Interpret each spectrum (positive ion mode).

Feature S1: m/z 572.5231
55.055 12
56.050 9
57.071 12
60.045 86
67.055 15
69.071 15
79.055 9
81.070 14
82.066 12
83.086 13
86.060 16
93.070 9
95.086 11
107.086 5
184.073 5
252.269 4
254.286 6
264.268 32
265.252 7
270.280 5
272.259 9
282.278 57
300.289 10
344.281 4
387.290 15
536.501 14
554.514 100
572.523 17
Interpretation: C34H70NO5+; most likely C34H69NO5 as [M+H]+. No structure assigned. Confidence 0.95. Observed at 3.8 min.
Assigned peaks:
572.523 C34H70NO5+ precursor
554.514 C34H68NO4+ loss of H2O
344.281 C19H38NO4+
272.259 C16H34NO2+
270.280 C17H36NO+
264.268 C18H34N+
254.286 C17H36N+
252.269 C17H34N+
107.086 C8H11+
95.086 C7H11+
93.070 C7H9+
86.060 C4H8NO+
83.086 C6H11+
82.066 C5H8N+
81.070 C6H9+
79.055 C6H7+
69.071 C5H9+
67.055 C5H7+
60.045 C2H6NO+
57.071 C4H9+
56.050 C3H6N+
55.055 C4H7+

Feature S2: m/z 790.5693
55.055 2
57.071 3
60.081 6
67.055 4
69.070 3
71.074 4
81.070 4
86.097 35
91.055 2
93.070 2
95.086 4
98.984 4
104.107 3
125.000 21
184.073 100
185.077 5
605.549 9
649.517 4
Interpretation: [M+H]+ of PC O-38:7, C46H80NO7P (rule-based lipid annotation). Observed at 3.9 min.
Assigned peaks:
605.549 C39H73O4+
184.073 C5H15NO4P+
125.000 C2H6O4P+
95.086 C7H11+
86.097 C5H12N+
67.055 C5H7+
60.081 C3H10N+

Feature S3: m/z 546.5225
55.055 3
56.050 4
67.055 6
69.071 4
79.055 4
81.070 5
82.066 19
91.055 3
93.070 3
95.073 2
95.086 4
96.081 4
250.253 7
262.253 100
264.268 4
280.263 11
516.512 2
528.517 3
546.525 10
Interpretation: Ion formula C36H68NO2+; adduct and structure open. Confidence 1.00. Observed at 4.1 min.
Assigned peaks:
546.525 C36H68NO2+ precursor
264.268 C18H34N+
262.253 C18H32N+
250.253 C17H32N+
95.086 C7H11+
82.066 C5H8N+
81.070 C6H9+
79.055 C6H7+
67.055 C5H7+
56.050 C3H6N+

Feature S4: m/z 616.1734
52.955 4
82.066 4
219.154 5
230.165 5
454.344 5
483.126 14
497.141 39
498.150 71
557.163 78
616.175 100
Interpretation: Unassigned. Observed at 4.4 min.

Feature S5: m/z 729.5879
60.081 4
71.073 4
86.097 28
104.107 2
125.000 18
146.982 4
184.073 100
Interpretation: C41H82N2O6P+; most likely C41H81N2O6P as [M+H]+. No structure assigned. Confidence 0.97. Observed at 4.2 min.
Assigned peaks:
184.073 C5H15NO4P+
125.000 C2H6O4P+
86.097 C5H12N+
60.081 C3H10N+

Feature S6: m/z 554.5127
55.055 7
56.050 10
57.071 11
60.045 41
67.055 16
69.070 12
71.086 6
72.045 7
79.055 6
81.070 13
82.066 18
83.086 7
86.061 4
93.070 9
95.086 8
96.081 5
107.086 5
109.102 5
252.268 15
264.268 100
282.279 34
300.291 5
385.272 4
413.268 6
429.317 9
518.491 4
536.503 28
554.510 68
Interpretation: Unassigned. Observed at 3.7 min.

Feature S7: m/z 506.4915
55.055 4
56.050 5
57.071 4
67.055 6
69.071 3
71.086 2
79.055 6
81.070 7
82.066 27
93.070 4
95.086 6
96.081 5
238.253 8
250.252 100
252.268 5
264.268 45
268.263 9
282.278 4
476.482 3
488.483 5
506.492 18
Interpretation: Ion formula C33H64NO2+; adduct and structure open. Confidence 1.00. Observed at 4.0 min.
Assigned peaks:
506.492 C33H64NO2+ precursor
488.483 C33H62NO+ loss of H2O
264.268 C18H34N+
252.268 C17H34N+
250.252 C17H32N+
238.253 C16H32N+
96.081 C6H10N+
95.086 C7H11+
93.070 C7H9+
82.066 C5H8N+
81.070 C6H9+
79.055 C6H7+
67.055 C5H7+
57.071 C4H9+
56.050 C3H6N+
55.055 C4H7+

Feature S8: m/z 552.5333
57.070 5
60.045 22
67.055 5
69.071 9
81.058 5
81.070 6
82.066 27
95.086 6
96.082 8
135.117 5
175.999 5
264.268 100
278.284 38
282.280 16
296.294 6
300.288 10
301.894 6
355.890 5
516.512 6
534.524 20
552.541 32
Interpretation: Fragments are those of a ceramide. Mass fits Cer 35:1;O2, C35H69NO3, as [M+H]+. Observed at 4.2 min.
Assigned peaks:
552.541 C35H70NO3+ precursor
534.524 C35H68NO2+ loss of H2O
282.280 C18H36NO+
278.284 C19H36N+
264.268 C18H34N+
135.117 C10H15+
96.082 C6H10N+
95.086 C7H11+
82.066 C5H8N+
81.070 C6H9+
69.071 C5H9+
67.055 C5H7+
60.045 C2H6NO+
57.070 C4H9+

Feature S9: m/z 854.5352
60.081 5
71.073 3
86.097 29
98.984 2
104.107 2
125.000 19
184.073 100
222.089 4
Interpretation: No confident match or formula. Observed at 3.5 min.

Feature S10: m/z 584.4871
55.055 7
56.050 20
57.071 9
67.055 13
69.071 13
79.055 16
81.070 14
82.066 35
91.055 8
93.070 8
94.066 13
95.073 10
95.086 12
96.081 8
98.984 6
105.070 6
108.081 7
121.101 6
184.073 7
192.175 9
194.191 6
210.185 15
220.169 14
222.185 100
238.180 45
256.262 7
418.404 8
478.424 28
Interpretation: The ion is best explained as C34H66NO6+. Observed at 3.6 min.
Assigned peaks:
478.424 C30H56NO3+
418.404 C28H52NO+
238.180 C14H24NO2+
222.185 C14H24NO+
220.169 C14H22NO+
210.185 C13H24NO+
194.191 C13H24N+
192.175 C13H22N+
121.101 C9H13+
105.070 C8H9+
95.086 C7H11+
93.070 C7H9+
91.055 C7H7+
81.070 C6H9+
79.055 C6H7+
69.071 C5H9+
67.055 C5H7+
57.071 C4H9+
55.055 C4H7+

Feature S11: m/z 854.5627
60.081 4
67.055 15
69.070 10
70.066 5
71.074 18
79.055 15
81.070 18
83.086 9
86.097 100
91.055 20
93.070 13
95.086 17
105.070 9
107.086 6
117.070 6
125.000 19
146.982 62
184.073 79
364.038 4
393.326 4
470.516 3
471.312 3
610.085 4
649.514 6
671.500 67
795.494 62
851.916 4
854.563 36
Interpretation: C48H82NNaO8P+; most likely C48H82NO8P as [M+Na]+. No structure assigned. Confidence 0.90. Observed at 4.0 min.
Assigned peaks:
854.563 C48H82NNaO8P+ precursor
795.494 C45H73NaO8P+ loss of C3H9N
146.982 C2H5NaO4P+
117.070 C9H9+
107.086 C8H11+
105.070 C8H9+
95.086 C7H11+
93.070 C7H9+
91.055 C7H7+
86.097 C5H12N+
83.086 C6H11+
81.070 C6H9+
79.055 C6H7+
70.066 C4H8N+
69.070 C5H9+
67.055 C5H7+

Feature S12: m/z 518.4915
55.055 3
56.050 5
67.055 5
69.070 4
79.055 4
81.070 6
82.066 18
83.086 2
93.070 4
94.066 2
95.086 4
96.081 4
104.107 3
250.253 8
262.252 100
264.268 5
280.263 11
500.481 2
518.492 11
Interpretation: Ion formula C34H64NO2+; adduct and structure open. Confidence 1.00. Observed at 3.8 min.
Assigned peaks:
518.492 C34H64NO2+ precursor
264.268 C18H34N+
262.252 C18H32N+
250.253 C17H32N+
95.086 C7H11+
93.070 C7H9+
82.066 C5H8N+
81.070 C6H9+
79.055 C6H7+
67.055 C5H7+
56.050 C3H6N+

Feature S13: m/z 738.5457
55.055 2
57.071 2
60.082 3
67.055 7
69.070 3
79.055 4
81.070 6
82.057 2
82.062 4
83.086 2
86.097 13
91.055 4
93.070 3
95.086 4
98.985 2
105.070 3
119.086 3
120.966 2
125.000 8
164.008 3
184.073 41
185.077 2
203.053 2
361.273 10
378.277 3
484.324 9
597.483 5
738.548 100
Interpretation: Lipid: PC O-34:5 (C42H76NO7P, [M+H]+). Observed at 3.7 min.
Assigned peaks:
738.548 C42H77NO7P+ precursor
378.277 C19H41NO4P+
361.273 C23H37O3+
184.073 C5H15NO4P+
125.000 C2H6O4P+
119.086 C9H11+
105.070 C8H9+
98.985 H4O4P+
95.086 C7H11+
93.070 C7H9+
91.055 C7H7+
86.097 C5H12N+
83.086 C6H11+
81.070 C6H9+
79.055 C6H7+
69.070 C5H9+
67.055 C5H7+
60.082 C3H10N+
57.071 C4H9+
55.055 C4H7+

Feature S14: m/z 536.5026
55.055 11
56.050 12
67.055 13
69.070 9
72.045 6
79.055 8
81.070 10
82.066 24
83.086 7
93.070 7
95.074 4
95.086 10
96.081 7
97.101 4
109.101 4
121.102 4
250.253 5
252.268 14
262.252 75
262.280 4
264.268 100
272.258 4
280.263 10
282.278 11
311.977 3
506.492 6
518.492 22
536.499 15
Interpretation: Fragments are those of a ceramide. Mass fits Cer 34:2;O2, C34H65NO3, as [M+H]+. Observed at 3.8 min.
Assigned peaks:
536.499 C34H66NO3+ precursor
280.263 C18H34NO+
264.268 C18H34N+
262.252 C18H32N+
250.253 C17H32N+
109.101 C8H13+
97.101 C7H13+
96.081 C6H10N+
95.086 C7H11+
93.070 C7H9+
83.086 C6H11+
82.066 C5H8N+
81.070 C6H9+
79.055 C6H7+
72.045 C3H6NO+
69.070 C5H9+
67.055 C5H7+
56.050 C3H6N+
55.055 C4H7+

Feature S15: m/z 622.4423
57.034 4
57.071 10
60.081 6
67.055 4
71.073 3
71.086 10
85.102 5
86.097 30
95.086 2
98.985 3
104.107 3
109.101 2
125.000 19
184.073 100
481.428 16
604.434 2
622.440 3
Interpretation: Ion formula C32H65NO8P+; adduct and structure open. Confidence 1.00. Observed at 3.3 min.
Assigned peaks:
622.440 C32H65NO8P+ precursor
481.428 C30H57O4+
184.073 C5H15NO4P+
125.000 C2H6O4P+
86.097 C5H12N+
85.102 C6H13+
71.086 C5H11+
60.081 C3H10N+
57.071 C4H9+

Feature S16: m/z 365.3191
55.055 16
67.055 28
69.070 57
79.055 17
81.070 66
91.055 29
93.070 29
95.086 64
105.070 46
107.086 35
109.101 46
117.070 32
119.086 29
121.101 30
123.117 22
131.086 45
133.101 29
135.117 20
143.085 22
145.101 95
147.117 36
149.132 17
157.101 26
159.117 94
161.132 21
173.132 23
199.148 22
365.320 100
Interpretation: Ion formula C27H41+; adduct and structure open. Confidence 0.99. Observed at 3.6 min.
Assigned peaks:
365.320 C27H41+ precursor
199.148 C15H19+
173.132 C13H17+
161.132 C12H17+
159.117 C12H15+
157.101 C12H13+
149.132 C11H17+
147.117 C11H15+
145.101 C11H13+
143.085 C11H11+
135.117 C10H15+
133.101 C10H13+
131.086 C10H11+
123.117 C9H15+
121.101 C9H13+
119.086 C9H11+
117.070 C9H9+
109.101 C8H13+
107.086 C8H11+
105.070 C8H9+
95.086 C7H11+
93.070 C7H9+
91.055 C7H7+
81.070 C6H9+
79.055 C6H7+
69.070 C5H9+
67.055 C5H7+
55.055 C4H7+
Possible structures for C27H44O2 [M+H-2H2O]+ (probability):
CC(C)=CCCC(C)C1CCC2C3C(O)C=C4CC(O)CCC4(C)C3CCC12C 0.09
cholesta-5,7-dien-3beta,25-diol, CC(CCCC(C)(C)O)C1CCC2C3=CC=C4CC(O)CCC4(C)C3CCC21C 0.04
not listed 0.87

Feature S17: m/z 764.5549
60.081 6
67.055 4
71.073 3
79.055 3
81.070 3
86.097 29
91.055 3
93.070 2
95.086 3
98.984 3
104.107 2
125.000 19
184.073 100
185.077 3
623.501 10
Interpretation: Lipid: PC O-36:6 (C44H78NO7P, [M+H]+). Only the total of carbons and double bonds is known. Observed at 3.9 min.
Assigned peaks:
623.501 C34H72O7P+
184.073 C5H15NO4P+
125.000 C2H6O4P+
86.097 C5H12N+
67.055 C5H7+
60.081 C3H10N+

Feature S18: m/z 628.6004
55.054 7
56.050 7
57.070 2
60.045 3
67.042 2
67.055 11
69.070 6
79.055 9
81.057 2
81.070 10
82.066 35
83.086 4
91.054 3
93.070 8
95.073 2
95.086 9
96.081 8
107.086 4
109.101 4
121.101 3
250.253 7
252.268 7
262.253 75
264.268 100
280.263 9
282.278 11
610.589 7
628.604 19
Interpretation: Ion formula C42H78NO2+; adduct and structure open. Confidence 0.99. Observed at 4.7 min.
Assigned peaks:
628.604 C42H78NO2+ precursor
280.263 C18H34NO+
264.268 C18H34N+
262.253 C18H32N+
252.268 C17H34N+
250.253 C17H32N+
96.081 C6H10N+
95.086 C7H11+
93.070 C7H9+
83.086 C6H11+
82.066 C5H8N+
81.070 C6H9+
79.055 C6H7+
69.070 C5H9+
67.055 C5H7+
56.050 C3H6N+
55.054 C4H7+

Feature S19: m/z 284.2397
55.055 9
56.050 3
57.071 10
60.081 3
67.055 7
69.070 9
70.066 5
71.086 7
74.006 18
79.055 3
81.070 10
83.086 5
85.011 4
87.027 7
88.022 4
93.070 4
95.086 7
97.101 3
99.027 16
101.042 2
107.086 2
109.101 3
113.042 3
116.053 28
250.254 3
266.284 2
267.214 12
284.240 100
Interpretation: The ion is best explained as C17H34NS+. Observed at 3.6 min.
Assigned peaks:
284.240 C17H34NS+ precursor
267.214 C17H31S+ loss of NH3
250.254 C17H32N+ loss of H2S
116.053 C5H10NS+
113.042 C6H9S+
109.101 C8H13+
107.086 C8H11+
101.042 C5H9S+
99.027 C5H7S+
97.101 C7H13+
95.086 C7H11+
93.070 C7H9+
88.022 C3H6NS+
87.027 C4H7S+
85.011 C4H5S+
83.086 C6H11+
81.070 C6H9+
79.055 C6H7+
74.006 C2H4NS+
71.086 C5H11+
70.066 C4H8N+
69.070 C5H9+
67.055 C5H7+
60.081 C3H10N+
57.071 C4H9+
56.050 C3H6N+
55.055 C4H7+

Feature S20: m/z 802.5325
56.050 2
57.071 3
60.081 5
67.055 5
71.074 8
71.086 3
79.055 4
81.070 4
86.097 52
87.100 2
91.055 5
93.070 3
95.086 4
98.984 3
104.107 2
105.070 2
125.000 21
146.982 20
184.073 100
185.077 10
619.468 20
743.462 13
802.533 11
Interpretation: Ion formula C44H78NNaO8P+; adduct and structure open. Confidence 0.97. Observed at 3.8 min.
Assigned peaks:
802.533 C44H78NNaO8P+ precursor
743.462 C41H69NaO8P+ loss of C3H9N
146.982 C2H5NaO4P+
95.086 C7H11+
91.055 C7H7+
86.097 C5H12N+
81.070 C6H9+
67.055 C5H7+
60.081 C3H10N+

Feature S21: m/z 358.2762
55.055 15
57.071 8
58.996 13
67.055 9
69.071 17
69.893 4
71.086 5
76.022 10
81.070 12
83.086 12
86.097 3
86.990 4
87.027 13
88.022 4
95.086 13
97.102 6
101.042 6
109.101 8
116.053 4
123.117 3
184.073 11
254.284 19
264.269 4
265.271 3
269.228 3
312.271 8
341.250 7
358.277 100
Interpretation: Best formula C20H39NO2S as [M+H]+; not identified further. Observed at 3.6 min.
Assigned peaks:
358.277 C20H40NO2S+ precursor
264.269 C18H34N+ loss of C2H6O2S
254.284 C17H36N+
123.117 C9H15+
116.053 C5H10NS+
109.101 C8H13+
101.042 C5H9S+
97.102 C7H13+
95.086 C7H11+
88.022 C3H6NS+
87.027 C4H7S+
86.990 C3H3OS+
86.097 C5H12N+
83.086 C6H11+
81.070 C6H9+
76.022 C2H6NS+
71.086 C5H11+
69.071 C5H9+
67.055 C5H7+
58.996 C2H3S+
57.071 C4H9+
55.055 C4H7+

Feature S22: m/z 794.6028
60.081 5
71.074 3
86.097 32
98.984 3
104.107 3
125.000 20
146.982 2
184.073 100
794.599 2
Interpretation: C46H85NO7P+; most likely C46H84NO7P as [M+H]+. No structure assigned. Confidence 0.96. Observed at 4.8 min.
Assigned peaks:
794.599 C46H85NO7P+ precursor
184.073 C5H15NO4P+
125.000 C2H6O4P+
86.097 C5H12N+
60.081 C3H10N+

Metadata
Organism or sample type: Golden Syrian hamster
Acquired on: Q Exactive Plus
Preparation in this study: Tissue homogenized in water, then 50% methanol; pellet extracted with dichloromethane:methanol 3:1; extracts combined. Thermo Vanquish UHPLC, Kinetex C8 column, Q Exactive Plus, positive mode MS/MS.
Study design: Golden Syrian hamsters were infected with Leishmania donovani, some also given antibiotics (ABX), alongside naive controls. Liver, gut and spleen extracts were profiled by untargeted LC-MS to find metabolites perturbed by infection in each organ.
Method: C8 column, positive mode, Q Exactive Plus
Treatment: no antibiotics
Material: gut
Health: uninfected
Study: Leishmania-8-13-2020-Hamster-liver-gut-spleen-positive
